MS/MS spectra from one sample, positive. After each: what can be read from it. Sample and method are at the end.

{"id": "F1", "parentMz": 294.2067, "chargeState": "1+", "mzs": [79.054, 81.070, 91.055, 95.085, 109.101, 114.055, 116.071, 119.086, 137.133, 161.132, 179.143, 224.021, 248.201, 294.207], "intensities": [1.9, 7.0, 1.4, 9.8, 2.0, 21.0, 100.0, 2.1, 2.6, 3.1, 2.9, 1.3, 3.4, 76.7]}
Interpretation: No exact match. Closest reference: FA 12:2 amide of alanine ([M+H]+ 268.1907), shifted by +26.0157 (+C2H2). 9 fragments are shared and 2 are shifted. Likely C17H27NO3, observed as [M+H]+. Likely change: C2H2 more (two carbons and a double bond). Treat the relationship as a lead only. Eluted at 7.8 min.
Assigned peaks: 79.054 C6H7+; 81.070 C6H9+; 91.055 C7H7+; 95.085 C7H11+; 109.101 C8H13+; 114.055 C5H8NO2+; 116.071 C5H10NO2+; 119.086 C9H11+; 137.133 C10H17+; 161.132 C12H17+; 179.143 C12H19O+; 294.207 C17H28NO3+ precursor

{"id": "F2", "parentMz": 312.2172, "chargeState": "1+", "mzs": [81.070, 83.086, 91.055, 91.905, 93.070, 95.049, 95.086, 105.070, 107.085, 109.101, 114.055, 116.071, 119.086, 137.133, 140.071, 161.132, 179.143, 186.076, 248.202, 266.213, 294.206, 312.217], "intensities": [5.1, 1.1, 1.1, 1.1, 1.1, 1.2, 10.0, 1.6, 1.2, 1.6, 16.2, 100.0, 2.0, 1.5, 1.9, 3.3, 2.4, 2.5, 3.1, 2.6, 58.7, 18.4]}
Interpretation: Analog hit: 3-hydroxydecanoyl proline | CCCCCCCC(O)CC(=O)N1CCCC1C(=O)O | [M+H]+ | delta +26.0157 | +C2H2. 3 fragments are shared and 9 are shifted. Likely C17H29NO4, observed as [M+H]+. Probably C2H2 more (two carbons and a double bond); the site is not known. The formula is firmer than the structure. Eluted at 7.8 min.
Assigned peaks: 81.070 C6H9+; 83.086 C6H11+; 93.070 C7H9+; 95.086 C7H11+; 105.070 C8H9+; 107.085 C8H11+; 109.101 C8H13+; 114.055 C5H8NO2+; 116.071 C5H10NO2+; 119.086 C9H11+; 137.133 C10H17+; 140.071 C7H10NO2+; 161.132 C12H17+; 179.143 C12H19O+; 248.202 C16H26NO+ loss of CH2O2 + H2O; 266.213 C16H28NO2+ loss of CH2O2; 294.206 C17H28NO3+ loss of H2O; 312.217 C17H30NO4+ precursor

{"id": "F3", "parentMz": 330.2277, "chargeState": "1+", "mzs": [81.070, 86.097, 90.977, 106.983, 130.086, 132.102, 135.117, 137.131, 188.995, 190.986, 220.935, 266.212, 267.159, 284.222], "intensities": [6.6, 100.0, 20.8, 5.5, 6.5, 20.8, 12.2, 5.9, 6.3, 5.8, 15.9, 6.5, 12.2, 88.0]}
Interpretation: Ion C17H32NO5+, likely [M+H]+ of C17H31NO5; structure open. Class: Carboxylic acids and derivatives. (p = 0.95). Eluted at 7.6 min.
Assigned peaks: 81.070 C6H9+; 86.097 C5H12N+; 130.086 C6H12NO2+; 132.102 C6H14NO2+; 135.117 C10H15+; 266.212 C16H28NO2+ loss of CH2O2 + H2O; 267.159 C15H23O4+ loss of C2H9NO; 284.222 C16H30NO3+ loss of CH2O2
Possible structures for C17H31NO5 [M+H]+ (probability): CC(C)CC(NC(=O)CCCCCCCCCC(=O)O)C(=O)O (in silico): 0.07; CCC(C)C(NC(=O)CCCCCCCCCC(=O)O)C(=O)O (in silico): 0.03; not listed: 0.90

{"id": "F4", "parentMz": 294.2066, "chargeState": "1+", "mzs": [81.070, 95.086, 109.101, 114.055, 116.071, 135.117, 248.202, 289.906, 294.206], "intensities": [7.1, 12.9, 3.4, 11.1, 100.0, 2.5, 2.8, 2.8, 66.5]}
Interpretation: Ion formula C17H28NO3+; adduct and structure open. Class: Carboxylic acids and derivatives. (p = 1.00). Eluted at 7.6 min.
Assigned peaks: 81.070 C6H9+; 95.086 C7H11+; 114.055 C5H8NO2+; 116.071 C5H10NO2+; 294.206 C17H28NO3+ precursor

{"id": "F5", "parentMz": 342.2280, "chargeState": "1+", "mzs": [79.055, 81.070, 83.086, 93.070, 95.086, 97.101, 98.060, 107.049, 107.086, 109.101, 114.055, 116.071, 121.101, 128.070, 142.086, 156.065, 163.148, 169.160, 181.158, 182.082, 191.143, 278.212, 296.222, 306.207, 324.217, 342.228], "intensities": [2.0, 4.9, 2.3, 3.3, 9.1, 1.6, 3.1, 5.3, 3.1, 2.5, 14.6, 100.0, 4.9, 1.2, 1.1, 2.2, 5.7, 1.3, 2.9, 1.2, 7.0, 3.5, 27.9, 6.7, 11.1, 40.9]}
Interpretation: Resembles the [M+H]+ spectrum of 3-hydroxylauroyl proline (CCCCCCCCCC(O)CC(=O)N1CCCC1C(=O)O, m/z 314.2326); the precursor differs by +CO. 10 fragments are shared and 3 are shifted. That gives C18H31NO5 ([M+H]+). The link is tentative. Eluted at 7.9 min.
Assigned peaks: 79.055 C6H7+; 81.070 C6H9+; 83.086 C6H11+; 93.070 C7H9+; 95.086 C7H11+; 97.101 C7H13+; 98.060 C5H8NO+; 107.049 C7H7O+; 107.086 C8H11+; 114.055 C5H8NO2+; 116.071 C5H10NO2+; 121.101 C9H13+; 163.148 C12H19+; 181.158 C12H21O+; 191.143 C13H19O+; 278.212 C17H28NO2+ loss of CH2O2 + H2O; 296.222 C17H30NO3+ loss of CH2O2; 324.217 C18H30NO4+ loss of H2O; 342.228 C18H32NO5+ precursor

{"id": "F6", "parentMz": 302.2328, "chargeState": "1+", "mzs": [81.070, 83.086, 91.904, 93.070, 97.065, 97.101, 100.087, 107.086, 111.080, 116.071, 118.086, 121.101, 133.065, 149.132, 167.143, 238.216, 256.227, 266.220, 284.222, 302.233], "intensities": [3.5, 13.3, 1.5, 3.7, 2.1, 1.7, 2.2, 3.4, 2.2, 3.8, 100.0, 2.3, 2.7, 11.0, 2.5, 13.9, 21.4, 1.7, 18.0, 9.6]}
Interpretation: Ion C16H32NO4+, likely [M+H]+ of C16H31NO4; structure open. Class: Carboxylic acids and derivatives. (p = 0.98). Eluted at 7.8 min.
Assigned peaks: 83.086 C6H11+; 118.086 C5H12NO2+; 149.132 C11H17+; 238.216 C15H28NO+ loss of CH2O2 + H2O; 256.227 C15H30NO2+ loss of CH2O2; 284.222 C16H30NO3+ loss of H2O; 302.233 C16H32NO4+ precursor
Possible structures for C16H31NO4 [M+H]+ (probability): 3-hydroxyundecanoyl 2-aminopentanoic acid, CCCCCCCCC(O)CC(=O)NC(CCC)C(=O)O: 0.18; CCCCCCCCC(O)CC(=O)NC(C(=O)O)C(C)C (in silico): 0.09; not listed: 0.73

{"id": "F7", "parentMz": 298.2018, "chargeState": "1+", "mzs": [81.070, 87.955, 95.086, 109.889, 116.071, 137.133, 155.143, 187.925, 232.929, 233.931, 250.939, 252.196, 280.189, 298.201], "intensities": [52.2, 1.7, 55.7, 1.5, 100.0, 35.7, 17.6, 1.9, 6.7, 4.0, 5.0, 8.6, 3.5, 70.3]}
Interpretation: Ion C16H28NO4+, likely [M+H]+ of C16H27NO4; structure open. Class: Carboxylic acids and derivatives. (p = 0.93). Eluted at 7.4 min.
Assigned peaks: 81.070 C6H9+; 95.086 C7H11+; 116.071 C5H10NO2+; 137.133 C10H17+; 155.143 C10H19O+; 252.196 C15H26NO2+ loss of CH2O2; 298.201 C16H28NO4+ precursor

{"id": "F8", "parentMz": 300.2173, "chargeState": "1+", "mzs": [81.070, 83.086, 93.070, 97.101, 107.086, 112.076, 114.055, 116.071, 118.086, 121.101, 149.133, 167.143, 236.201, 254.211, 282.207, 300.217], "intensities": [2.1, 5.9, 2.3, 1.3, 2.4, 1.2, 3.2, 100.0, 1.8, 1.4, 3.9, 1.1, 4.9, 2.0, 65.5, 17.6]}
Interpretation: Ion C16H30NO4+, likely [M+H]+ of C16H29NO4; structure open. Class: Carboxylic acids and derivatives. (p = 0.97). Eluted at 7.5 min.
Assigned peaks: 83.086 C6H11+; 116.071 C5H10NO2+; 236.201 C15H26NO+ loss of CH2O2 + H2O; 282.207 C16H28NO3+ loss of H2O; 300.217 C16H30NO4+ precursor
Possible structures for C16H29NO4 [M+H]+ (probability): 3-hydroxyundecanoyl proline, CCCCCCCCC(O)CC(=O)N1CCCC1C(=O)O (in silico): 0.09; not listed: 0.91

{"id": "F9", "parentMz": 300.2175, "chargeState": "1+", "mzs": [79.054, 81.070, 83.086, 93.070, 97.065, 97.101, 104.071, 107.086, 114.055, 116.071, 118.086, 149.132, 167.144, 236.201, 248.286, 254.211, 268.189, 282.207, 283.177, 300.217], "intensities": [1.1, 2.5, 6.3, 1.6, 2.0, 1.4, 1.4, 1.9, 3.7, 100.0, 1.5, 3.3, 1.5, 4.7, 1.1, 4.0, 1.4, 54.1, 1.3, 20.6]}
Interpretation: Ion C16H30NO4+, likely [M+H]+ of C16H29NO4; structure open. Class: Carboxylic acids and derivatives. (p = 0.97). Eluted at 7.6 min.
Assigned peaks: 83.086 C6H11+; 116.071 C5H10NO2+; 236.201 C15H26NO+ loss of CH2O2 + H2O; 254.211 C15H28NO2+ loss of CH2O2; 282.207 C16H28NO3+ loss of H2O; 300.217 C16H30NO4+ precursor
Possible structures for C16H29NO4 [M+H]+ (probability): 3-hydroxyundecanoyl proline, CCCCCCCCC(O)CC(=O)N1CCCC1C(=O)O (in silico): 0.09; not listed: 0.91

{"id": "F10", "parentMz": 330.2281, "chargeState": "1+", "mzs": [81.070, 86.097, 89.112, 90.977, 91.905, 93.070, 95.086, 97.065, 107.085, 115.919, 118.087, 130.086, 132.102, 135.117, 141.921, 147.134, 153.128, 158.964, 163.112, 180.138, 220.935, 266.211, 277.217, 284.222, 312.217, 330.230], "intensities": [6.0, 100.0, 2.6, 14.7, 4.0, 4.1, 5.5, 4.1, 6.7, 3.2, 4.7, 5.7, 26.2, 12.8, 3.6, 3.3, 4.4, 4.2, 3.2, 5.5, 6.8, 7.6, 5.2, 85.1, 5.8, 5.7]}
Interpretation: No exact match. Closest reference: 3-hydroxydecanoyl leucine, CCCCCCCC(O)CC(=O)NC(CC(C)C)C(=O)O ([M+H]+ 302.2326), shifted by +27.9949 (+CO). 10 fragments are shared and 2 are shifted. So [M+H]+ of C17H31NO5. The scaffold is a hypothesis. Eluted at 7.9 min.
Assigned peaks: 81.070 C6H9+; 86.097 C5H12N+; 93.070 C7H9+; 95.086 C7H11+; 97.065 C6H9O+; 107.085 C8H11+; 130.086 C6H12NO2+; 132.102 C6H14NO2+; 135.117 C10H15+; 153.128 C10H17O+; 163.112 C11H15O+; 266.211 C16H28NO2+ loss of CH2O2 + H2O; 284.222 C16H30NO3+ loss of CH2O2; 312.217 C17H30NO4+ loss of H2O; 330.230 C17H32NO5+ precursor

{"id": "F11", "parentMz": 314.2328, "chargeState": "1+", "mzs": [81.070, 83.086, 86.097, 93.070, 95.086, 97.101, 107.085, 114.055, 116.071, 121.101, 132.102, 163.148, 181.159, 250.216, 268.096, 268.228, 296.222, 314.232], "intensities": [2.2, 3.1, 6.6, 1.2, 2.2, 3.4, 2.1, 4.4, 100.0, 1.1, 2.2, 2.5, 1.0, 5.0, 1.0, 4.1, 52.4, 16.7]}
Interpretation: Ion formula C17H32NO4+; adduct and structure open. Class: Carboxylic acids and derivatives. (p = 1.00). Eluted at 7.9 min.
Assigned peaks: 86.097 C5H12N+; 114.055 C5H8NO2+; 116.071 C5H10NO2+; 250.216 C16H28NO+ loss of CH2O2 + H2O; 268.228 C16H30NO2+ loss of CH2O2; 296.222 C17H30NO3+ loss of H2O; 314.232 C17H32NO4+ precursor

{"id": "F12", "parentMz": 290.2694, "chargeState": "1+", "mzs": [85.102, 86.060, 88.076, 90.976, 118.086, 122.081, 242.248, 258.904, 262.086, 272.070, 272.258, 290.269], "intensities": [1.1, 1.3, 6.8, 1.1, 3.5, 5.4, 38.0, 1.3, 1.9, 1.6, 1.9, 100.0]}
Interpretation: Ion C16H36NO3+, likely [M+H]+ of C16H35NO3; structure open. Class: Organonitrogen compounds. (p = 0.79). Eluted at 7.7 min.
Assigned peaks: 88.076 C4H10NO+; 118.086 C5H12NO2+; 122.081 C4H12NO3+; 242.248 C15H32NO+ loss of CH4O2; 272.258 C16H34NO2+ loss of H2O; 290.269 C16H36NO3+ precursor
Possible structures for C16H35NO3 [M+H]+ (probability): N,N-bis(2-hydroxyethyl)dodecan-1-amine oxide, CCCCCCCCCCCC[N+]([O-])(CCO)CCO: 0.30; not listed: 0.70

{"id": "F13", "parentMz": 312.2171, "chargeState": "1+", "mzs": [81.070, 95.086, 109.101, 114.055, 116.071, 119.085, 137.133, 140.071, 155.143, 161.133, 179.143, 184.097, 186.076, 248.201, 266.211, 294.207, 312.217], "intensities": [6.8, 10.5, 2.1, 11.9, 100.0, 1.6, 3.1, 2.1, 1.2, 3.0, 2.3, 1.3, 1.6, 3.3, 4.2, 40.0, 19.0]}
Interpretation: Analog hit: 3-hydroxydecanoyl proline | CCCCCCCC(O)CC(=O)N1CCCC1C(=O)O | [M+H]+ | delta +26.0157 | +C2H2. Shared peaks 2, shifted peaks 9. That gives C17H29NO4 ([M+H]+). Likely change: C2H2 more (two carbons and a double bond). Treat the relationship as a lead only. Eluted at 7.7 min.
Assigned peaks: 81.070 C6H9+; 95.086 C7H11+; 109.101 C8H13+; 114.055 C5H8NO2+; 116.071 C5H10NO2+; 119.085 C9H11+; 137.133 C10H17+; 140.071 C7H10NO2+; 161.133 C12H17+; 179.143 C12H19O+; 248.201 C16H26NO+ loss of CH2O2 + H2O; 266.211 C16H28NO2+ loss of CH2O2; 294.207 C17H28NO3+ loss of H2O; 312.217 C17H30NO4+ precursor

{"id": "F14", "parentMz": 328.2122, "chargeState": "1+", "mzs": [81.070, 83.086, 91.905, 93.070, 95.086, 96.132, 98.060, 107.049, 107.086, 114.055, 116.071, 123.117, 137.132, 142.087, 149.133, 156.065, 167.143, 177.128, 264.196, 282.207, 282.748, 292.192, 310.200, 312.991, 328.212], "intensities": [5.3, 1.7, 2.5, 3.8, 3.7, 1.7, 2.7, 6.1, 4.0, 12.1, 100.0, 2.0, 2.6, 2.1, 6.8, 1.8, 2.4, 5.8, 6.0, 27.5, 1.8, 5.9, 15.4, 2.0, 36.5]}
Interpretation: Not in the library, but it fragments like 3-hydroxyundecanoyl proline (CCCCCCCCC(O)CC(=O)N1CCCC1C(=O)O) offset by +27.9949 = +CO. (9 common, 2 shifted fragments) Formula C17H29NO5, [M+H]+. Treat the relationship as a lead only. Eluted at 7.4 min.
Assigned peaks: 81.070 C6H9+; 83.086 C6H11+; 93.070 C7H9+; 95.086 C7H11+; 98.060 C5H8NO+; 107.049 C7H7O+; 107.086 C8H11+; 114.055 C5H8NO2+; 116.071 C5H10NO2+; 149.133 C11H17+; 167.143 C11H19O+; 177.128 C12H17O+; 264.196 C16H26NO2+ loss of CH2O2 + H2O; 282.207 C16H28NO3+ loss of CH2O2; 310.200 C17H28NO4+ loss of H2O; 328.212 C17H30NO5+ precursor

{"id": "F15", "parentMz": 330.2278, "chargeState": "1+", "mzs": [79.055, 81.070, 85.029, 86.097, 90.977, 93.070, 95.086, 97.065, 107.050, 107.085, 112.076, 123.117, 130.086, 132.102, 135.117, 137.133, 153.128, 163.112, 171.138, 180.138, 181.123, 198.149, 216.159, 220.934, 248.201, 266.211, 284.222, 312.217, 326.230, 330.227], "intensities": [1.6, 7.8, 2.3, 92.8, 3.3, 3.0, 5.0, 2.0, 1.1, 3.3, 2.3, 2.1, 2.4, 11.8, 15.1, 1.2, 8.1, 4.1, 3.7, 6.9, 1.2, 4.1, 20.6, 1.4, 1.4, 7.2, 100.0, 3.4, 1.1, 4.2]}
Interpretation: Ion formula C17H32NO5+; adduct and structure open. Another ion of the same compound would help confirm this. (p = 0.97). Eluted at 7.5 min.
Assigned peaks: 81.070 C6H9+; 86.097 C5H12N+; 95.086 C7H11+; 132.102 C6H14NO2+; 135.117 C10H15+; 153.128 C10H17O+; 163.112 C11H15O+; 180.138 C11H18NO+; 198.149 C11H20NO2+; 216.159 C11H22NO3+; 266.211 C16H28NO2+ loss of CH2O2 + H2O; 284.222 C16H30NO3+ loss of CH2O2; 330.227 C17H32NO5+ precursor

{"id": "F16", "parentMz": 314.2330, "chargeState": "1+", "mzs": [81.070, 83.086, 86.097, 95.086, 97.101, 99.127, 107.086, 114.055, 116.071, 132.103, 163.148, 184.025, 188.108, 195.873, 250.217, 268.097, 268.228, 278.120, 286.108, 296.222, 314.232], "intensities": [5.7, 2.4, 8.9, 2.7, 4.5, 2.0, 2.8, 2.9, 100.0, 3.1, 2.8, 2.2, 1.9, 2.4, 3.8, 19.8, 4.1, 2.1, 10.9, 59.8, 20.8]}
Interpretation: Ion formula C17H32NO4+; adduct and structure open. Class: Carboxylic acids and derivatives. (p = 1.00). Eluted at 7.9 min.
Assigned peaks: 81.070 C6H9+; 86.097 C5H12N+; 97.101 C7H13+; 116.071 C5H10NO2+; 268.228 C16H30NO2+ loss of CH2O2; 296.222 C17H30NO3+ loss of H2O; 314.232 C17H32NO4+ precursor

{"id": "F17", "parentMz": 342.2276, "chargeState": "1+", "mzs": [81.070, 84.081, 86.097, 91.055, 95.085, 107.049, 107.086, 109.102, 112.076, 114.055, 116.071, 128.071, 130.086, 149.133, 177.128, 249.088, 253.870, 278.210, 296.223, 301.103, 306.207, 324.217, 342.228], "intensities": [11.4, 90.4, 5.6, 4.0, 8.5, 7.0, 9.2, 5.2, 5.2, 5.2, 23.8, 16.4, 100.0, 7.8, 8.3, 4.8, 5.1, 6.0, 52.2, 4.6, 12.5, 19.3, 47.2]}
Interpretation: Ion C18H32NO5+, likely [M+H]+ of C18H31NO5; structure open. Class: Carboxylic acids and derivatives. (p = 0.78). Eluted at 7.8 min.
Assigned peaks: 81.070 C6H9+; 84.081 C5H10N+; 86.097 C5H12N+; 95.085 C7H11+; 107.049 C7H7O+; 107.086 C8H11+; 109.102 C8H13+; 112.076 C6H10NO+; 114.055 C5H8NO2+; 116.071 C5H10NO2+; 128.071 C6H10NO2+; 130.086 C6H12NO2+; 149.133 C11H17+; 177.128 C12H17O+; 296.223 C17H30NO3+ loss of CH2O2; 306.207 C18H28NO3+ loss of 2 H2O; 324.217 C18H30NO4+ loss of H2O; 342.228 C18H32NO5+ precursor

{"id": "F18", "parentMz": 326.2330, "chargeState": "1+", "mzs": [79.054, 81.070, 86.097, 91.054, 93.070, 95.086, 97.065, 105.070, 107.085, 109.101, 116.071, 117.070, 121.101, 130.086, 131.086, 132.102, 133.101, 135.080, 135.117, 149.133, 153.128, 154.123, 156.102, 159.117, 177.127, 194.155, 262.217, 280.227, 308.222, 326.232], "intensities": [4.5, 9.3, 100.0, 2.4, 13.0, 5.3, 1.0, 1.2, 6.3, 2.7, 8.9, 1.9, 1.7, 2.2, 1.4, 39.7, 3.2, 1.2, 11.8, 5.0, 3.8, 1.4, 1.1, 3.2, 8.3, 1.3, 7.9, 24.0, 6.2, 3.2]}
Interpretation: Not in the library, but it fragments like 3-hydroxylauroyl leucine (CCCCCCCCCC(O)CC(=O)NC(CC(C)C)C(=O)O) offset by -4.0313 = -H4. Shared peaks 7, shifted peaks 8. Formula C18H31NO4, [M+H]+. Reads as four fewer hydrogens (two more double bonds or rings). Treat the relationship as a lead only. Eluted at 7.9 min.
Assigned peaks: 79.054 C6H7+; 81.070 C6H9+; 86.097 C5H12N+; 91.054 C7H7+; 93.070 C7H9+; 95.086 C7H11+; 97.065 C6H9O+; 107.085 C8H11+; 117.070 C9H9+; 121.101 C9H13+; 130.086 C6H12NO2+; 132.102 C6H14NO2+; 159.117 C12H15+; 177.127 C12H17O+; 262.217 C17H28NO+ loss of CH2O2 + H2O; 280.227 C17H30NO2+ loss of CH2O2; 308.222 C18H30NO3+ loss of H2O; 326.232 C18H32NO4+ precursor

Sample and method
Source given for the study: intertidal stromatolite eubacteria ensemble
MS platform: Q Exactive
Preparation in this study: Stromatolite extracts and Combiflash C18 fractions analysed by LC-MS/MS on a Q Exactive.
Run details: flag: 7; setting: intertidal pool; material: stromatolite
Dataset: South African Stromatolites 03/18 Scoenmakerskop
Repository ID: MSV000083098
